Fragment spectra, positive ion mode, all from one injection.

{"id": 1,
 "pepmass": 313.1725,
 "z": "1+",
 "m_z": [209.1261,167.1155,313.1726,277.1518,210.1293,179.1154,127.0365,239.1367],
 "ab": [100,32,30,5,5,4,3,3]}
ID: Unassigned. tR 18 s.

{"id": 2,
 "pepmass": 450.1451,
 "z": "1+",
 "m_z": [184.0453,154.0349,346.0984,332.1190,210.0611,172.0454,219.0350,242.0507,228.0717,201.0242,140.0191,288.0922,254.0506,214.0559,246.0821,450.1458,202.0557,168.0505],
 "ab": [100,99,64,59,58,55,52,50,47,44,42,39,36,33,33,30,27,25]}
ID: Unassigned. tR 24 s.

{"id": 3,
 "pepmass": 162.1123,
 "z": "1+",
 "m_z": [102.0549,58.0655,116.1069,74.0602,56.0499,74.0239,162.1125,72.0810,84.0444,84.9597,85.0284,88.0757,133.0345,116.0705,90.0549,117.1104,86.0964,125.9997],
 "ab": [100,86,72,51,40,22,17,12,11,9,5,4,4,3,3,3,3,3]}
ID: Composition C7H16NO3+; not identified further. tR 25 s.
Peak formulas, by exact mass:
- m/z 162.1125 precursor
- m/z 116.1069 C6H14NO+ loss of CH2O2
- m/z 102.0549 C4H8NO2+ loss of C3H8O
- m/z 88.0757 C4H10NO+ loss of C3H6O2
- m/z 85.0284 C4H5O2+ loss of C3H11NO
- m/z 84.0444 C4H6NO+ loss of C3H10O2
- m/z 74.0602 C3H8NO+ loss of C4H8O2
- m/z 74.0239 C2H4NO2+ loss of C5H12O
- m/z 72.0810 C4H10N+ loss of C3H6O3
- m/z 58.0655 C3H8N+ loss of C4H8O3
- m/z 56.0499 C3H6N+ loss of C4H10O3

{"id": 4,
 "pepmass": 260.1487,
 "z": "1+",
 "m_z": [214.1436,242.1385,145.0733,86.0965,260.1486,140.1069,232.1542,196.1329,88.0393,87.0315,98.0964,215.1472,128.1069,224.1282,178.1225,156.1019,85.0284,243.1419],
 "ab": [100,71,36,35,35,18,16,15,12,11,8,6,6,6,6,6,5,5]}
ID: Composition C12H22NO5+; not identified further. Class: Carboxylic acids and derivatives. tR 26 s.
Peak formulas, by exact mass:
- m/z 260.1486 precursor
- m/z 242.1385 C12H20NO4+ loss of H2O
- m/z 232.1542 C11H22NO4+ loss of CO
- m/z 224.1282 C12H18NO3+ loss of 2 H2O
- m/z 214.1436 C11H20NO3+ loss of CH2O2
- m/z 196.1329 C11H18NO2+ loss of CH2O2 + H2O
- m/z 178.1225 C11H16NO+ loss of CH6O4
- m/z 156.1019 C8H14NO2+ loss of C4H8O3
- m/z 140.1069 C8H14NO+ loss of C4H8O4
- m/z 128.1069 C7H14NO+ loss of C5H8O4
- m/z 98.0964 C6H12N+ loss of C6H10O5
- m/z 88.0393 C3H6NO2+ loss of C9H16O3
- m/z 86.0965 C5H12N+ loss of C7H10O5
- m/z 85.0284 C4H5O2+ loss of C8H17NO3

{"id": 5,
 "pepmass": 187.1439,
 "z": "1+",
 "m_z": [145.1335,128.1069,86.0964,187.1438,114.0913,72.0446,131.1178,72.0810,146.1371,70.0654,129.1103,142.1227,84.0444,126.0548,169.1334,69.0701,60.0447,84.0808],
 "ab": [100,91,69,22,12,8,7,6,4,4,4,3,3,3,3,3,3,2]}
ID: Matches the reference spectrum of N-(5-acetamidopentyl)acetamide. Formula C9H18N2O2, ion [M+H]+, structure C(CCCCNC(C)=O)NC(C)=O. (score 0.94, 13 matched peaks). tR 33 s.
Peak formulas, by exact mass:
- m/z 187.1438 precursor
- m/z 169.1334 C9H17N2O+ loss of H2O
- m/z 145.1335 C7H17N2O+ loss of C2H2O
- m/z 131.1178 C6H15N2O+ loss of C3H4O
- m/z 128.1069 C7H14NO+ loss of C2H5NO
- m/z 114.0913 C6H12NO+ loss of C3H7NO
- m/z 86.0964 C5H12N+ loss of C4H7NO2
- m/z 72.0810 C4H10N+ loss of C5H9NO2
- m/z 72.0446 C3H6NO+ loss of C6H13NO
- m/z 69.0701 C5H9+ loss of C4H10N2O2
- m/z 60.0447 C2H6NO+ loss of C7H13NO

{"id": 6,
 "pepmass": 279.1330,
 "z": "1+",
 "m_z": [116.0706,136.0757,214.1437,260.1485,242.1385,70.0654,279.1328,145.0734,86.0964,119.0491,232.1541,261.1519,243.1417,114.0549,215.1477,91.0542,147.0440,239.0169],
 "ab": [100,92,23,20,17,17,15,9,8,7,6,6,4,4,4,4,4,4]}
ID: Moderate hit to tyrosyl-proline, NC(Cc1ccc(O)cc1)C(=O)N1CCCC1C(=O)O; C14H18N2O4 as [M+H]+. The formula is firmer than the structure. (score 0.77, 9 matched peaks). tR 39 s.
Peak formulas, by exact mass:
- m/z 279.1328 precursor
- m/z 147.0440 C9H7O2+ loss of C5H12N2O2
- m/z 136.0757 C8H10NO+ loss of C6H9NO3
- m/z 119.0491 C8H7O+ loss of C6H12N2O3
- m/z 116.0706 C5H10NO2+ loss of C9H9NO2
- m/z 114.0549 C5H8NO2+ loss of C9H11NO2
- m/z 91.0542 C7H7+ loss of C7H12N2O4
- m/z 70.0654 C4H8N+

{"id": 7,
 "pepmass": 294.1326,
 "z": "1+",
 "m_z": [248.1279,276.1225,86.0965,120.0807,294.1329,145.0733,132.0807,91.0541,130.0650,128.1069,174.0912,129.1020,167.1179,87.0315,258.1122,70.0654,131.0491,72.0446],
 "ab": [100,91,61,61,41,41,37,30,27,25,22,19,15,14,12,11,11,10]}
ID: Composition C15H20NO5+; not identified further. tR 40 s.
Peak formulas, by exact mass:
- m/z 294.1329 precursor
- m/z 276.1225 C15H18NO4+ loss of H2O
- m/z 258.1122 C15H16NO3+ loss of 2 H2O
- m/z 248.1279 C14H18NO3+ loss of CH2O2
- m/z 174.0912 C11H12NO+ loss of C4H8O4
- m/z 132.0807 C9H10N+ loss of C6H10O5
- m/z 131.0491 C9H7O+ loss of C6H13NO4
- m/z 130.0650 C9H8N+ loss of C6H12O5
- m/z 128.1069 C7H14NO+ loss of C8H6O4
- m/z 120.0807 C8H10N+ loss of C7H10O5
- m/z 91.0541 C7H7+
- m/z 86.0965 C5H12N+
- m/z 72.0446 C3H6NO+
- m/z 70.0654 C4H8N+

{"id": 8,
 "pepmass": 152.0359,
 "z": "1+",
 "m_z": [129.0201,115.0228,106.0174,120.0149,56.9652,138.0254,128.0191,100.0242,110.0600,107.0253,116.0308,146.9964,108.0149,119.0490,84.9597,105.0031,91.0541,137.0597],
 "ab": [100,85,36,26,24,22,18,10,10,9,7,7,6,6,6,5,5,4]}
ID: Not annotated. tR 41 s.

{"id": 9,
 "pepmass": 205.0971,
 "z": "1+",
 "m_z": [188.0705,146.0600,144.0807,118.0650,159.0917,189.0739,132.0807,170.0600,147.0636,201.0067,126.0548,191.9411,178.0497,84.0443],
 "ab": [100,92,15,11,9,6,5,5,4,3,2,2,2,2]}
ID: [M+H]+ of Tryptophan (C11H12N2O2); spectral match. NC(Cc1c[nH]c2ccccc12)C(=O)O The spectrum does not separate it from O=C(O)CNCc1c[nH]c2ccccc12. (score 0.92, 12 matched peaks). tR 45 s.
Peak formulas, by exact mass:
- m/z 188.0705 C11H10NO2+ loss of NH3
- m/z 170.0600 C11H8NO+ loss of H2O + NH3
- m/z 159.0917 C10H11N2+ loss of CH2O2
- m/z 146.0600 C9H8NO+ loss of C2H5NO
- m/z 144.0807 C10H10N+ loss of CH3NO2
- m/z 132.0807 C9H10N+ loss of C2H3NO2
- m/z 118.0650 C8H8N+ loss of C3H5NO2

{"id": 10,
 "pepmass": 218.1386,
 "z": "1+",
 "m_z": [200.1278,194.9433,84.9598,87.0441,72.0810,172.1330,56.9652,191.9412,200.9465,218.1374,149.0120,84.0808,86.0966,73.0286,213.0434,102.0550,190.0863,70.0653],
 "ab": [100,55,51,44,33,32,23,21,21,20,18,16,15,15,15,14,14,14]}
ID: Composition C10H20NO4+; not identified further. tR 52 s.
Peak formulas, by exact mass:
- m/z 218.1374 precursor
- m/z 200.1278 C10H18NO3+ loss of H2O
- m/z 172.1330 C9H18NO2+ loss of CH2O2
- m/z 102.0550 C4H8NO2+ loss of C6H12O2
- m/z 87.0441 C4H7O2+ loss of C6H13NO2
- m/z 86.0966 C5H12N+ loss of C5H8O4
- m/z 84.0808 C5H10N+ loss of C5H10O4
- m/z 73.0286 C3H5O2+ loss of C7H15NO2
- m/z 72.0810 C4H10N+ loss of C6H10O4
- m/z 70.0653 C4H8N+ loss of C6H12O4

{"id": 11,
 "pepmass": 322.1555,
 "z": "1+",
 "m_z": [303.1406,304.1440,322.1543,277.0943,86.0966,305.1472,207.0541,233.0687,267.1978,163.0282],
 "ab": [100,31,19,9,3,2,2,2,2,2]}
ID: Not annotated. tR 56 s.

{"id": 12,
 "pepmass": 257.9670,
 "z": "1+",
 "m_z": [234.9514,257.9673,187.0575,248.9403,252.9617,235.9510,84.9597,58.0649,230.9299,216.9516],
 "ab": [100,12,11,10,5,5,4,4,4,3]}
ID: Unknown. tR 60 s.

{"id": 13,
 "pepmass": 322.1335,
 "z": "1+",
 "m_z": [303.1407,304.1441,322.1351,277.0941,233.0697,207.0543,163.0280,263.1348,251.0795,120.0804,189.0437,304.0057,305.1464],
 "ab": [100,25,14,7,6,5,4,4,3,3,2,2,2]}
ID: Unassigned. tR 70 s.

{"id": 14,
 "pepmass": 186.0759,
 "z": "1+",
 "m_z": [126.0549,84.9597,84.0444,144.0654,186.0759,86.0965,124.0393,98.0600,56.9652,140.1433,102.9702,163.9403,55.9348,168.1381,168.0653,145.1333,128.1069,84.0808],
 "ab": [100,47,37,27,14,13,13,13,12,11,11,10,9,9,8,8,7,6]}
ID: Composition C8H12NO4+; not identified further. tR 73 s.
Chance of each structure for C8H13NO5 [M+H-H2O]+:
- CC(=O)NC1C2OCC(O2)C(O)C1O, p=17%
- none of these, p=83%
Peak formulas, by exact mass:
- m/z 186.0759 precursor
- m/z 168.0653 C8H10NO3+ loss of H2O
- m/z 144.0654 C6H10NO3+ loss of C2H2O
- m/z 126.0549 C6H8NO2+ loss of C2H4O2
- m/z 124.0393 C6H6NO2+ loss of C2H6O2
- m/z 98.0600 C5H8NO+ loss of C3H4O3
- m/z 86.0965 C5H12N+ loss of C3O4
- m/z 84.0808 C5H10N+ loss of C3H2O4
- m/z 84.0444 C4H6NO+ loss of C4H6O3

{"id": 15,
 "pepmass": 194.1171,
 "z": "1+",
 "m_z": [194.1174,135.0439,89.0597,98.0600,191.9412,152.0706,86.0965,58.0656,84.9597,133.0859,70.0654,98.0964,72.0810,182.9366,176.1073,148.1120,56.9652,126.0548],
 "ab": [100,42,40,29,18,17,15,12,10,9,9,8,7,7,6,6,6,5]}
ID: Composition C11H16NO2+; not identified further. tR 79 s.
Chance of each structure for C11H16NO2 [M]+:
- C[N+](C)(C)CC(=O)c1ccc(O)cc1 (in silico), p=6%
- (4-carboxyphenyl)methyl-trimethylazanium, C[N+](C)(C)Cc1ccc(C(=O)O)cc1, p=4%
- none of these, p=90%
Peak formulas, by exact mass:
- m/z 194.1174 precursor
- m/z 176.1073 C11H14NO+ loss of H2O
- m/z 152.0706 C8H10NO2+ loss of C3H6
- m/z 148.1120 C10H14N+ loss of CH2O2
- m/z 135.0439 C8H7O2+ loss of C3H9N
- m/z 126.0548 C6H8NO2+ loss of C5H8
- m/z 98.0964 C6H12N+ loss of C5H4O2
- m/z 98.0600 C5H8NO+ loss of C6H8O
- m/z 86.0965 C5H12N+ loss of C6H4O2
- m/z 72.0810 C4H10N+ loss of C7H6O2
- m/z 70.0654 C4H8N+ loss of C7H8O2
- m/z 58.0656 C3H8N+ loss of C8H8O2

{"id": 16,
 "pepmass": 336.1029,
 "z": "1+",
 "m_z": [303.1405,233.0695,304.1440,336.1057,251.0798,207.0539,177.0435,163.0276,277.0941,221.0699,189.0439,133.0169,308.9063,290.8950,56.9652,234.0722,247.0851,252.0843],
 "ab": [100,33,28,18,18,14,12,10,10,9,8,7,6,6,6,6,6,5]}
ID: No confident match or formula. tR 98 s.

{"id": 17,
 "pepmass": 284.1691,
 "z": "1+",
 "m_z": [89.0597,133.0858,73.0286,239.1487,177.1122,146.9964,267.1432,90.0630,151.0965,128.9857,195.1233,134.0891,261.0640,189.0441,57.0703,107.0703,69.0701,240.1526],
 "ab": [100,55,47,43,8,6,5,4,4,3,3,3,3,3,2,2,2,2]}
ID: C11H26NO7+; most likely C11H22O7 as [M+NH4]+. No structure assigned. tR 100 s.
Chance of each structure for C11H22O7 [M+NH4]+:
- O=COCCOCCOCCOCCOCCO (in silico), p=21%
- none of these, p=79%
Peak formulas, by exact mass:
- m/z 267.1432 C11H23O7+ loss of NH3
- m/z 239.1487 C10H23O6+ loss of CH3NO
- m/z 177.1122 C8H17O4+ loss of C3H9NO3
- m/z 151.0965 C6H15O4+ loss of C5H11NO3
- m/z 89.0597 C4H9O2+ loss of C7H17NO5
- m/z 73.0286 C3H5O2+

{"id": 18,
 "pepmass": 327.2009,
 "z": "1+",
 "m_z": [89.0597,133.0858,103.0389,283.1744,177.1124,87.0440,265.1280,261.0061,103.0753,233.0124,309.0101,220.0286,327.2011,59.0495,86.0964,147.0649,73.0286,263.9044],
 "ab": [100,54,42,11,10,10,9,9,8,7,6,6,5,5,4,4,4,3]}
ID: heptaethylene glycol, OCCOCCOCCOCCOCCOCCOCCO; C14H30O8, [M+H]+. No standard was run. Class: Organooxygen compounds. tR 103 s.
Chance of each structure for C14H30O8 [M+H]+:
- heptaethylene glycol, OCCOCCOCCOCCOCCOCCOCCO, p=92%
- none of these, p=8%
Peak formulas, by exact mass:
- m/z 327.2011 precursor
- m/z 283.1744 C12H27O7+ loss of C2H4O
- m/z 265.1280 C11H21O7+ loss of C3H10O
- m/z 177.1124 C8H17O4+ loss of C6H14O4
- m/z 103.0753 C5H11O2+
- m/z 103.0389 C4H7O3+
- m/z 89.0597 C4H9O2+
- m/z 87.0440 C4H7O2+
- m/z 59.0495 C3H7O+

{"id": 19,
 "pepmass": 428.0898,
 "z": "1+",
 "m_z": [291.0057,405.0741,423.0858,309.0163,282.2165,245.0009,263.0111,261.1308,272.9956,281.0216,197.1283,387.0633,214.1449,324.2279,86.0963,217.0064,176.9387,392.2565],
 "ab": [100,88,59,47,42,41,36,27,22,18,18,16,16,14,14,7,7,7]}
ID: No confident match or formula. tR 104 s.

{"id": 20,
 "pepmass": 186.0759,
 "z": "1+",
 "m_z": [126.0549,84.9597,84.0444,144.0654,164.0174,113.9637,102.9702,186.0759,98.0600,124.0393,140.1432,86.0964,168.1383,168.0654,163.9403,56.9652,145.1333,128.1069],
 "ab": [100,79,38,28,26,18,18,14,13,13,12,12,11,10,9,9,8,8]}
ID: Composition C8H12NO4+; not identified further. tR 106 s.
Chance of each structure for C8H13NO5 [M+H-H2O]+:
- CC(=O)NC1C2OCC(O2)C(O)C1O, p=17%
- none of these, p=83%
Peak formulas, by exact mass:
- m/z 186.0759 precursor
- m/z 168.0654 C8H10NO3+ loss of H2O
- m/z 144.0654 C6H10NO3+ loss of C2H2O
- m/z 126.0549 C6H8NO2+ loss of C2H4O2
- m/z 124.0393 C6H6NO2+ loss of C2H6O2
- m/z 98.0600 C5H8NO+ loss of C3H4O3
- m/z 86.0964 C5H12N+ loss of C3O4
- m/z 84.0444 C4H6NO+ loss of C4H6O3

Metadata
Sample origin: Homo sapiens
MS platform: Q Exactive
Study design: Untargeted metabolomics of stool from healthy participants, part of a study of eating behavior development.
Extract: ethanol-water (9:1)
Material: stool
Clinical group: healthy
Method: C18 RP-UHPLC, Q Exactive, positive mode
Study: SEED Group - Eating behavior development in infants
